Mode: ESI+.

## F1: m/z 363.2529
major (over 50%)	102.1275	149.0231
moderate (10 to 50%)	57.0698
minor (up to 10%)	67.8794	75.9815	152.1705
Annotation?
Ion formula C22H35O4+; adduct and structure open. Retention time: 3208 s.
Candidates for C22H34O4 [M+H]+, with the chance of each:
Diisoheptyl phthalate, CC(C)CCCCOC(=O)c1ccccc1C(=O)OCCCCC(C)C: 0.22
Diheptyl phthalate, CCCCCCCOC(=O)c1ccccc1C(=O)OCCCCCCC: 0.13
other: 0.65
Peak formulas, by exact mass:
149.0231 = C8H5O3+
57.0698 = C4H9+

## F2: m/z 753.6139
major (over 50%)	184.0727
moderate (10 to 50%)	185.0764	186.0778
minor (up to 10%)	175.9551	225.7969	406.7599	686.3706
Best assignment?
Not annotated. Retention time: 3206 s.

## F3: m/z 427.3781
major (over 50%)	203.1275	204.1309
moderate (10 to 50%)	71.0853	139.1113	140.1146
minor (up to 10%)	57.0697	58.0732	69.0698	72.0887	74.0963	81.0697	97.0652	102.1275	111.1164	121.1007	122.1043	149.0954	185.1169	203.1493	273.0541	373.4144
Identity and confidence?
Ion C26H51O4+, likely [M+H]+ of C26H50O4; structure open. Retention time: 3217 s.
Candidates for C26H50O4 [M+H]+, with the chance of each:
bis (2ethylhexyl) sebacate, CCCCC(CC)COC(=O)CCCCCCCCC(=O)OCC(CC)CCCC: 0.30
Dioctyl sebacate, CCCCCCCCOC(=O)CCCCCCCCC(=O)OCCCCCCCC: 0.18
bis(6-methylheptyl) decanedioate, CC(C)CCCCCOC(=O)CCCCCCCCC(=O)OCCCCCC(C)C: 0.05
bis(2-ethylhexyl) 2-ethyloctanedioate, CCCCC(CC)COC(=O)CCCCCC(CC)C(=O)OCC(CC)CCCC: 0.04
other: 0.43
Peak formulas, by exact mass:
203.1275 = C10H19O4+
139.1113 = C9H15O+
121.1007 = C9H13+
81.0697 = C6H9+
71.0853 = C5H11+
57.0697 = C4H9+

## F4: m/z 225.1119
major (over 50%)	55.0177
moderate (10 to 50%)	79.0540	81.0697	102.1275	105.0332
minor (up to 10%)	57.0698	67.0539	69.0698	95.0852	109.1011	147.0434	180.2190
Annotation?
Ion C12H17O4+, likely [M+H]+ of C12H16O4; structure open. Retention time: 3199 s.
Candidates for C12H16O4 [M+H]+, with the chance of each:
(2-prop-2-enoyloxycyclohexyl) prop-2-enoate, C=CC(=O)OC1CCCCC1OC(=O)C=C: 0.10
(4-prop-2-enoyloxycyclohexyl) prop-2-enoate, C=CC(=O)OC1CCC(OC(=O)C=C)CC1: 0.08
(3-prop-2-enoyloxycyclohexyl) prop-2-enoate, C=CC(=O)OC1CCCC(OC(=O)C=C)C1: 0.03
other: 0.79
Peak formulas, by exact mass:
147.0434 = C9H7O2+ loss of C3H10O2
105.0332 = C7H5O+ loss of C5H12O3
81.0697 = C6H9+ loss of C6H8O4
79.0540 = C6H7+ loss of C6H10O4
57.0698 = C4H9+ loss of C8H8O4
55.0177 = C3H3O+ loss of C9H14O3

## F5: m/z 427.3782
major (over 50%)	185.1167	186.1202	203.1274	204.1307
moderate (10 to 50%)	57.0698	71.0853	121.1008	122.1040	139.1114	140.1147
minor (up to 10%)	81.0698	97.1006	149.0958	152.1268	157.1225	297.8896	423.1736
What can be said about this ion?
Ion C26H51O4+, likely [M+H]+ of C26H50O4; structure open. Class: Fatty Acyls. Retention time: 3205 s.
Candidates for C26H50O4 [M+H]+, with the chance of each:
bis (2ethylhexyl) sebacate, CCCCC(CC)COC(=O)CCCCCCCCC(=O)OCC(CC)CCCC: 0.10
Dioctyl sebacate, CCCCCCCCOC(=O)CCCCCCCCC(=O)OCCCCCCCC: 0.10
bis(6-methylheptyl) decanedioate, CC(C)CCCCCOC(=O)CCCCCCCCC(=O)OCCCCCC(C)C: 0.03
other: 0.77
Peak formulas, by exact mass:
203.1274 = C10H19O4+
185.1167 = C10H17O3+
157.1225 = C9H17O2+
149.0958 = C10H13O+
139.1114 = C9H15O+
121.1008 = C9H13+
97.1006 = C7H13+
81.0698 = C6H9+
71.0853 = C5H11+
57.0698 = C4H9+

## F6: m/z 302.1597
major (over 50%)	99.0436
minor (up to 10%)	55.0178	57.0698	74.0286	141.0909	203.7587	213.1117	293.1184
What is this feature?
Ion C14H24NO6+, likely [M+NH4]+ of C14H20O6; structure open. Retention time: 3209 s.
Peak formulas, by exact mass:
213.1117 = C11H17O4+ loss of C3H7NO2
141.0909 = C8H13O2+ loss of C6H11NO4
99.0436 = C5H7O2+
55.0178 = C3H3O+

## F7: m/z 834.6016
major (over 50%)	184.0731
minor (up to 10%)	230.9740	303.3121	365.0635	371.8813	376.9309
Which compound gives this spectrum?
phosphatidylcholine; PC 40:6; C48H84NO8P; [M+H]+. Retention time: 3196 s.
Peak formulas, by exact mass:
184.0731 = C5H15NO4P+

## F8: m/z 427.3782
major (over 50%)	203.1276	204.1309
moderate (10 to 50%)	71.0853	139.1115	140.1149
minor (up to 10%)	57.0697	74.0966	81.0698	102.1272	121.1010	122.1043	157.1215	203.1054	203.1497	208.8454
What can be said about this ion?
Ion C26H51O4+, likely [M+H]+ of C26H50O4; structure open. Retention time: 3191 s.
Candidates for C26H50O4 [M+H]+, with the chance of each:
bis (2ethylhexyl) sebacate, CCCCC(CC)COC(=O)CCCCCCCCC(=O)OCC(CC)CCCC: 0.30
Dioctyl sebacate, CCCCCCCCOC(=O)CCCCCCCCC(=O)OCCCCCCCC: 0.18
bis(6-methylheptyl) decanedioate, CC(C)CCCCCOC(=O)CCCCCCCCC(=O)OCCCCCC(C)C: 0.05
bis(2-ethylhexyl) 2-ethyloctanedioate, CCCCC(CC)COC(=O)CCCCCC(CC)C(=O)OCC(CC)CCCC: 0.04
other: 0.43
Peak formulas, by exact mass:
203.1276 = C10H19O4+
139.1115 = C9H15O+
121.1010 = C9H13+
81.0698 = C6H9+
71.0853 = C5H11+
57.0697 = C4H9+

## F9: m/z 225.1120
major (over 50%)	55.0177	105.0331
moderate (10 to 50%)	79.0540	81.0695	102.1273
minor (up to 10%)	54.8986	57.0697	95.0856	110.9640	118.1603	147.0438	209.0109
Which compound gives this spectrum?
Ion C12H17O4+, likely [M+H]+ of C12H16O4; structure open. Retention time: 3213 s.
Candidates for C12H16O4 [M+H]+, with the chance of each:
(2-prop-2-enoyloxycyclohexyl) prop-2-enoate, C=CC(=O)OC1CCCCC1OC(=O)C=C: 0.10
(4-prop-2-enoyloxycyclohexyl) prop-2-enoate, C=CC(=O)OC1CCC(OC(=O)C=C)CC1: 0.08
(3-prop-2-enoyloxycyclohexyl) prop-2-enoate, C=CC(=O)OC1CCCC(OC(=O)C=C)C1: 0.03
other: 0.79
Peak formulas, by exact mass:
147.0438 = C9H7O2+ loss of C3H10O2
105.0331 = C7H5O+ loss of C5H12O3
95.0856 = C7H11+ loss of C5H6O4
81.0695 = C6H9+ loss of C6H8O4
79.0540 = C6H7+ loss of C6H10O4
57.0697 = C4H9+ loss of C8H8O4
55.0177 = C3H3O+ loss of C9H14O3

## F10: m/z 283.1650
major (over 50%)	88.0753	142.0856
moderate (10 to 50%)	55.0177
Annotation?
Best ion formula, uncertain: C14H23N2O4+. Retention time: 3206 s.
Peak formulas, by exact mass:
142.0856 = C7H12NO2+ loss of C7H11NO2
88.0753 = C4H10NO+ loss of C10H13NO3
55.0177 = C3H3O+

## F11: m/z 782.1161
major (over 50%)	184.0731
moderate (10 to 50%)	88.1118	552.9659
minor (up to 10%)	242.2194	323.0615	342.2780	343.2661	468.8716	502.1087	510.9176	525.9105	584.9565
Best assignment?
Unknown. Retention time: 3192 s.

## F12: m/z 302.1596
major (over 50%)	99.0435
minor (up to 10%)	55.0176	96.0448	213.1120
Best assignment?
Ion C14H24NO6+, likely [M+NH4]+ of C14H20O6; structure open. Retention time: 3197 s.
Peak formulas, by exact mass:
213.1120 = C11H17O4+ loss of C3H7NO2
99.0435 = C5H7O2+
55.0176 = C3H3O+

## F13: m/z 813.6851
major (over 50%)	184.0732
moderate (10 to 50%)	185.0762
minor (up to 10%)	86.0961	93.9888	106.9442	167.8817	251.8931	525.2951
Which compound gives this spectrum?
Fragments are those of a sphingomyelin. Mass fits SM 42:2;O2, C47H93N2O6P, as [M+H]+. Retention time: 3209 s.
Peak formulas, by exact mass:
184.0732 = C5H15NO4P+

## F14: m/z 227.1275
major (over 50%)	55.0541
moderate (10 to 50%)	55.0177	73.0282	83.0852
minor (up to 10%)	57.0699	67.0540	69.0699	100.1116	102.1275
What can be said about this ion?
Ion C12H19O4+, likely [M+H]+ of C12H18O4; structure open. Retention time: 3199 s.
Candidates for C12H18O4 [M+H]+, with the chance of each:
1,6-Bis(acryloyloxy)hexane, C=CC(=O)OCCCCCCOC(=O)C=C: 0.49
(3-methyl-5-prop-2-enoyloxypentyl) prop-2-enoate, C=CC(=O)OCCC(C)CCOC(=O)C=C: 0.07
2-prop-2-enoyloxyhexyl prop-2-enoate, C=CC(=O)OCC(CCCC)OC(=O)C=C: 0.04
5-prop-2-enoyloxyhexyl prop-2-enoate, C=CC(=O)OCCCCC(C)OC(=O)C=C: 0.04
other: 0.36
Peak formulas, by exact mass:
83.0852 = C6H11+ loss of C6H8O4
73.0282 = C3H5O2+ loss of C9H14O2
55.0541 = C4H7+ loss of C8H12O4
55.0177 = C3H3O+ loss of C9H16O3

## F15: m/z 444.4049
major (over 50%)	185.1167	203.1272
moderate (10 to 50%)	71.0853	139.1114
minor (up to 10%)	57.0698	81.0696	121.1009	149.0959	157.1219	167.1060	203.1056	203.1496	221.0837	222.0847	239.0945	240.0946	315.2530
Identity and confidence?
Ion C26H54NO4+, likely [M+NH4]+ of C26H50O4; structure open. Retention time: 3214 s.
Candidates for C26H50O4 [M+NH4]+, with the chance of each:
bis (2ethylhexyl) sebacate, CCCCC(CC)COC(=O)CCCCCCCCC(=O)OCC(CC)CCCC: 0.22
Dioctyl sebacate, CCCCCCCCOC(=O)CCCCCCCCC(=O)OCCCCCCCC: 0.08
other: 0.70
Peak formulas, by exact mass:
203.1272 = C10H19O4+
185.1167 = C10H17O3+
139.1114 = C9H15O+
121.1009 = C9H13+
71.0853 = C5H11+
57.0698 = C4H9+

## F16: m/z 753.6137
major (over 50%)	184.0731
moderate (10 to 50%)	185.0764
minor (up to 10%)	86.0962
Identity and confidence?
Unassigned. Retention time: 3218 s.

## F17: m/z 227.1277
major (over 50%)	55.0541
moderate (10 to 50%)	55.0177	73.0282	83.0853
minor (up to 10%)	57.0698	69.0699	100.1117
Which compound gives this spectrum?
Ion C12H19O4+, likely [M+H]+ of C12H18O4; structure open. Retention time: 3213 s.
Candidates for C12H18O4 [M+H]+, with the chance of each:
1,6-Bis(acryloyloxy)hexane, C=CC(=O)OCCCCCCOC(=O)C=C: 0.49
(3-methyl-5-prop-2-enoyloxypentyl) prop-2-enoate, C=CC(=O)OCCC(C)CCOC(=O)C=C: 0.07
2-prop-2-enoyloxyhexyl prop-2-enoate, C=CC(=O)OCC(CCCC)OC(=O)C=C: 0.04
5-prop-2-enoyloxyhexyl prop-2-enoate, C=CC(=O)OCCCCC(C)OC(=O)C=C: 0.04
other: 0.36
Peak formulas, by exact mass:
83.0853 = C6H11+ loss of C6H8O4
73.0282 = C3H5O2+ loss of C9H14O2
55.0541 = C4H7+ loss of C8H12O4
55.0177 = C3H3O+ loss of C9H16O3

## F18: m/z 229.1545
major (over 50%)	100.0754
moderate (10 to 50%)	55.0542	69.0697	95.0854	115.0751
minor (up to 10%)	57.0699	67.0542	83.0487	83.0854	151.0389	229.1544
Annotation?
Best ion formula, uncertain: C11H21N2O3+. Retention time: 3197 s.
Peak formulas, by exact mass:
229.1544 = precursor
115.0751 = C6H11O2+ loss of C5H10N2O
100.0754 = C5H10NO+ loss of C6H11NO2
95.0854 = C7H11+ loss of C4H10N2O3
83.0854 = C6H11+ loss of C5H10N2O3
83.0487 = C5H7O+ loss of C6H14N2O2
69.0697 = C5H9+ loss of C6H12N2O3
67.0542 = C5H7+ loss of C6H14N2O3
57.0699 = C4H9+ loss of C7H12N2O3
55.0542 = C4H7+ loss of C7H14N2O3

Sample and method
Sample origin: Homo sapiens
Acquired on: Orbitrap Eclipse
Run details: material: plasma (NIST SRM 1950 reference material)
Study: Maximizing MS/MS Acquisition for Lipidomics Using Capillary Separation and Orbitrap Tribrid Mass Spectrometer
